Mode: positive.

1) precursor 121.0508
43.0293 (20)
52.0183 (29) C3H2N+ loss of C2H3N3
67.0293 (200) C3H3N2+ loss of C2H2N2
91.0536 (13)
94.0399 (601) C4H4N3+ loss of HCN
121.0507 (999) precursor
ID: [M+H]+ of Purine (C5H4N4); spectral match. n1c[nH]c2ncncc12. (Organoheterocyclic compounds / Imidazopyrimidines). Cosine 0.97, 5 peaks.

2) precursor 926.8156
163.1094 (49)
177.1257 (46)
289.2484 (79)
297.2586 (73)
313.2718 (73)
315.2694 (193)
316.2664 (47)
339.2891 (78) C21H39O3+
371.2929 (50) C25H39O2+
577.5182 (833) C37H69O4+
578.5259 (136)
601.5076 (67)
603.5359 (190) C39H71O4+
604.5317 (63)
625.5195 (60) C41H69O4+
627.5342 (659) C41H71O4+
628.5405 (92)
653.5503 (530) C43H73O4+
654.5526 (100)
909.7866 (482) C59H105O6+ loss of NH3
910.7881 (155)
926.8145 (999) precursor
ID: Level 3: TG 56:5 | C59H104O6 | [M+NH4]+. Only the total of carbons and double bonds is known.

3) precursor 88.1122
41.0390 (420) C3H5+ loss of C2H9N
43.0543 (400) C3H7+ loss of C2H7N
44.0497 (174) C2H6N+ loss of C3H8
45.0339 (55)
46.0655 (999) C2H8N+ loss of C3H6
55.9345 (94)
55.9574 (91)
60.0811 (178) C3H10N+ loss of C2H4
88.1120 (177) precursor
ID: Best ion formula, uncertain: C5H14N+. Class: Organonitrogen compounds. (p = 0.89).

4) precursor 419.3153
43.0548 (140) C3H7+
57.0701 (685) C4H9+
71.0858 (985) C5H11+
72.0887 (36)
85.1012 (620) C6H13+
86.1042 (23)
149.0231 (999) C8H5O3+
150.0268 (38)
163.0399 (36)
368.8043 (37)
402.3309 (26)
ID: Neutral formula C26H42O4 ([M+H]+); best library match Bis(3,5,5-trimethylhexyl) phthalate, SMILES CC(CCOC(=O)c1ccccc1C(=O)OCCC(C)CC(C)(C)C)CC(C)(C)C. Regioisomers cannot be ruled out by MS2. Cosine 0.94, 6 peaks.

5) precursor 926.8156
69.0448 (39)
71.0850 (55) C5H11+
95.0852 (60) C7H11+
107.0865 (46)
109.1004 (81) C8H13+
203.1788 (59) C15H23+
289.2497 (65)
297.2553 (136)
315.2679 (324) C22H35O+
339.2848 (141)
371.2926 (47) C25H39O2+
577.5170 (557) C37H69O4+
578.5225 (160)
603.5319 (206) C39H71O4+
625.5178 (116) C41H69O4+
627.5330 (460) C41H71O4+
628.5385 (78)
629.5430 (64)
653.5477 (575) C43H73O4+
654.5563 (99) C43H74O4+•
909.7894 (409) C59H105O6+ loss of NH3
926.8152 (999) precursor
ID: Lipid: TG 56:5 (C59H104O6, [M+NH4]+). Sum composition; the individual chains are not resolved.

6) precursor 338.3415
43.0544 (247)
55.0544 (200) C4H7+
57.0699 (601) C4H9+
69.0697 (558) C5H9+
71.0862 (245) C5H11+
81.0695 (698) C6H9+
83.0855 (882) C6H11+
85.1011 (440) C6H13+
86.0593 (209) C4H8NO+
93.0703 (337) C7H9+
95.0856 (357) C7H11+
97.1007 (999) C7H13+
100.0755 (630) C5H10NO+
109.1005 (241) C8H13+
111.1168 (234) C8H15+
114.0913 (260) C6H12NO+
123.1163 (202) C9H15+
135.1174 (227) C10H15+
142.1207 (235)
149.1328 (200) C11H17+ loss of C11H27NO
153.1272 (221)
338.3414 (294) precursor
ID: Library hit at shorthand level: FA 22:1 amide | C22H43NO | [M+H]+. Double-bond position and branching are not determined. Belongs to fatty acid amide.

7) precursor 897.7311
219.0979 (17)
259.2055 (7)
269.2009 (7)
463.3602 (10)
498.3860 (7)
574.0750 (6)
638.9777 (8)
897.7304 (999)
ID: No confident match or formula.

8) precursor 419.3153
41.0386 (24)
43.0544 (157) C3H7+
57.0702 (310) C4H9+
71.0855 (999) C5H11+
72.0893 (25)
85.1012 (379) C6H13+
127.1485 (26) C9H19+
149.0230 (762) C8H5O3+
150.0259 (33)
281.9058 (25)
ID: Bis(3,5,5-trimethylhexyl) phthalate, C26H42O4, [M+H]+, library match (level 2). SMILES C(COC(=O)c1ccccc1C(=O)OCCC(C)CC(C)(C)C)C(C)CC(C)(C)C No standard was run, so an isomer is possible. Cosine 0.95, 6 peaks.

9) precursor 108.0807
41.0394 (167) C3H5+ loss of C4H5N
42.0346 (43) C2H4N+ loss of C5H6
65.0386 (66) C5H5+ loss of C2H5N
66.9319 (17)
67.0404 (44)
67.0546 (205) C5H7+ loss of C2H3N
68.0484 (14) C4H6N+ loss of C3H4
78.0021 (15)
80.0493 (82) C5H6N+ loss of C2H4
81.0576 (46)
81.0696 (27) C6H9+ loss of HCN
91.0533 (19) C7H7+ loss of NH3
92.0495 (101) C6H6N+ loss of CH4
93.0564 (29) C6H7N+•
108.0800 (999) precursor
ID: Ion formula C7H10N+; adduct and structure open. Class: Pyridines and derivatives. (p = 1.00).

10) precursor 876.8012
577.5192 (999) C37H69O4+
578.5212 (144)
603.5345 (493) C39H71O4+
604.5372 (72)
876.8000 (200) precursor
ID: triacylglycerol; TG 52:2; C55H102O6; [M+NH4]+. Sum composition; the individual chains are not resolved.

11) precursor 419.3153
43.0548 (127) C3H7+
57.0701 (361) C4H9+
71.0858 (999) C5H11+
85.1011 (550) C6H13+
86.1046 (40)
149.0233 (542) C8H5O3+
150.0256 (31)
195.8781 (21)
ID: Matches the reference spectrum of Bis(3,5,5-trimethylhexyl) phthalate. Formula C26H42O4, ion [M+H]+, structure CC(CCOC(=O)c1ccccc1C(=O)OCCC(C)CC(C)(C)C)CC(C)(C)C. Stereochemistry is not determined. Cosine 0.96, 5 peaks.

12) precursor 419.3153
43.0543 (108) C3H7+
57.0701 (403) C4H9+
71.0858 (999) C5H11+
72.0884 (59)
85.1010 (450) C6H13+
86.1048 (22)
149.0231 (762) C8H5O3+
ID: Neutral formula C26H42O4 ([M+H]+); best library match Bis(3,5,5-trimethylhexyl) phthalate, SMILES CC(CCOC(=O)c1ccccc1C(=O)OCCC(C)CC(C)(C)C)CC(C)(C)C. Regioisomers cannot be ruled out by MS2. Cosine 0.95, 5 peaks.

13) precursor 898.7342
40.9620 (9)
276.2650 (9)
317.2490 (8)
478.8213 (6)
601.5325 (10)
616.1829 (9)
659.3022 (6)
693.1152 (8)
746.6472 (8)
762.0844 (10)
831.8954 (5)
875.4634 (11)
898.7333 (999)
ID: No confident match or formula.

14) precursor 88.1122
41.0385 (436) C3H5+ loss of C2H9N
43.0545 (601) C3H7+ loss of C2H7N
44.0497 (197) C2H6N+ loss of C3H8
45.0574 (41)
46.0656 (999) C2H8N+ loss of C3H6
55.9340 (29)
55.9571 (29)
56.0491 (20)
58.0646 (41) C3H8N+ loss of C2H6
59.9299 (64)
60.0818 (148)
77.9420 (24)
88.1119 (123) precursor
ID: Likely formula C5H13N ([M+H]+, ion C5H14N+). Class: Organonitrogen compounds. (p = 0.89).
Ranked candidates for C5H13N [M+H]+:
0.16 N-ethylpropan-1-amine, CCCNCC
0.08 N,N-dimethylpropan-1-amine, CCCN(C)C
0.04 N-ethylpropan-2-amine, CCNC(C)C
0.03 methanidyl-methyl-propan-2-ylazanium, [CH2-][NH+](C)C(C)C
0.69 something else

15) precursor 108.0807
41.0391 (123) C3H5+ loss of C4H5N
53.0390 (19)
65.0388 (149) C5H5+ loss of C2H5N
67.0408 (36)
67.0547 (143) C5H7+ loss of C2H3N
68.0502 (11)
80.0488 (80) C5H6N+ loss of C2H4
81.0526 (14)
92.0483 (48)
93.0575 (104) C6H7N+•
106.0629 (31)
108.0808 (999) precursor
ID: [M+H]+, C7H9N, n1c(C)cccc1C, 2,6-Dimethylpyridine [level 2]. Class: Organoheterocyclic compounds > Pyridines and derivatives. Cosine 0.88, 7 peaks.

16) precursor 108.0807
41.0386 (126) C3H5+ loss of C4H5N
42.0343 (83) C2H4N+ loss of C5H6
53.0396 (65)
55.0404 (15)
65.0386 (186) C5H5+ loss of C2H5N
67.0547 (235) C5H7+ loss of C2H3N
79.0359 (23)
80.0483 (56)
81.0573 (66)
89.9381 (14)
90.0329 (35)
92.0485 (64) C6H6N+ loss of CH4
93.0567 (44) C6H7N+•
108.0803 (999) precursor
ID: Ion formula C7H10N+; adduct and structure open. Class: Pyridines and derivatives. (p = 1.00).

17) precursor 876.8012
577.5194 (999) C37H69O4+
578.5215 (130)
603.5345 (494) C39H71O4+
604.5370 (71)
876.7999 (209) precursor
ID: Lipid: TG 52:2 (C55H102O6, [M+NH4]+).

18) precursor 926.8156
57.0698 (48) C4H9+
81.0686 (47)
95.0849 (118) C7H11+
97.1009 (47) C7H13+
109.1011 (52) C8H13+
203.1790 (56) C15H23+
266.2552 (44)
297.2556 (106)
315.2679 (146) C22H35O+
577.5183 (744) C37H69O4+
578.5165 (95)
603.5314 (174)
625.5167 (196) C41H69O4+
626.5211 (74)
627.5309 (494)
628.5331 (76)
629.5474 (127) C41H73O4+
653.5490 (531) C43H73O4+
654.5535 (72)
909.7862 (313) C59H105O6+ loss of NH3
910.7934 (81)
926.8137 (999) precursor
ID: [M+NH4]+ of TG 56:5, C59H104O6 (rule-based lipid annotation).

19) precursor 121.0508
52.0187 (38) C3H2N+ loss of C2H3N3
67.0294 (215) C3H3N2+ loss of C2H2N2
94.0399 (617) C4H4N3+ loss of HCN
121.0508 (999) precursor
ID: Purine, C5H4N4, [M+H]+, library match (level 2). SMILES c1ncc2nc[nH]c2n1. Compound class: Organoheterocyclic compounds / Imidazopyrimidines.

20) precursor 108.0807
41.0387 (290) C3H5+ loss of C4H5N
41.0619 (7)
42.0336 (97) C2H4N+ loss of C5H6
55.0399 (26)
65.0394 (289) C5H5+ loss of C2H5N
67.0544 (293) C5H7+ loss of C2H3N
79.0532 (21) C6H7+ loss of CH3N
80.0489 (72) C5H6N+ loss of C2H4
81.0573 (106)
89.0389 (14)
91.0553 (14)
92.0478 (52)
93.0581 (63) C6H7N+•
108.0806 (999) precursor
ID: Ion formula C7H10N+; adduct and structure open. Class: Pyridines and derivatives. (p = 1.00).

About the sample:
Sample origin: Homo sapiens
Acquired on: 6545 Q-TOF LC/MS
Study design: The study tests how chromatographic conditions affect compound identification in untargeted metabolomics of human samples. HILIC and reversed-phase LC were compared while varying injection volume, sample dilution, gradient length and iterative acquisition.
Dose: 20 uL injection
Data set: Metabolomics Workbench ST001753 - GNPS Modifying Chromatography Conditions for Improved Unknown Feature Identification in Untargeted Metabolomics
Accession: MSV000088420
